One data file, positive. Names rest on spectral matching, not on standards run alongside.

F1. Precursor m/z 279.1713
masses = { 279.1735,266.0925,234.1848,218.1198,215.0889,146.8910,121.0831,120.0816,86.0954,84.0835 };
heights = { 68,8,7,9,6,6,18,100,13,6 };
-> Ion C15H23N2O3+, likely [M+H]+ of C15H22N2O3; structure open. Class: Carboxylic acids and derivatives. Elutes at 2.4 min.
Structure candidates for C15H22N2O3 [M+H]+, most likely first: Phenylalanylisoleucine, CCC(C)C(NC(=O)C(N)Cc1ccccc1)C(=O)O 8%; CC(C)(C)C(NC(=O)C(N)Cc1ccccc1)C(=O)O 4%; something else 88%
Fragment ions: 279.1735 C15H23N2O3+ precursor; 218.1198 C13H16NO2+; 120.0816 C8H10N+; 86.0954 C5H12N+

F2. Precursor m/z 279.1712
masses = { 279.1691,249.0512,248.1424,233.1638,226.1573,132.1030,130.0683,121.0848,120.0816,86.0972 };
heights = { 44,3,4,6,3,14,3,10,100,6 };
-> Level 3: C15H22N2O3 | [M+H]+ | H-Phe-Leu-OH or isomer | CC(C)CC(NC(=O)C(N)Cc1ccccc1)C(=O)O Alternative with the same formula: Phenylalanylisoleucine (CCC(C)C(NC(=O)C(N)Cc1ccccc1)C(=O)O). Belongs to Carboxylic acids and derivatives. Elutes at 2.4 min.
Fragment ions: 279.1691 C15H23N2O3+ precursor; 233.1638 C14H21N2O+; 132.1030 C6H14NO2+; 120.0816 C8H10N+; 86.0972 C5H12N+

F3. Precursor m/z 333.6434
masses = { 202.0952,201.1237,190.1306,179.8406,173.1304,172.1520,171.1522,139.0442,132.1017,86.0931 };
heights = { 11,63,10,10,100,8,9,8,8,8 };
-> No annotation. Elutes at 2.4 min.

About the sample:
Organism: Mus musculus
MS platform: maXis
Study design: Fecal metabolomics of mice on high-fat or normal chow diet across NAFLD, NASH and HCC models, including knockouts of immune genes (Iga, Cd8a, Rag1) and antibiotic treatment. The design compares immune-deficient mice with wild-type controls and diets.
Genotype: Cd8a knockout
Material: feces
Antibiotics: none
Health: FVB NASH driven HCC, CD8ko
Time: 6 months
Strain: B6
Treatment: high-fat diet
Extract: ethanol-water (9:1)
Method: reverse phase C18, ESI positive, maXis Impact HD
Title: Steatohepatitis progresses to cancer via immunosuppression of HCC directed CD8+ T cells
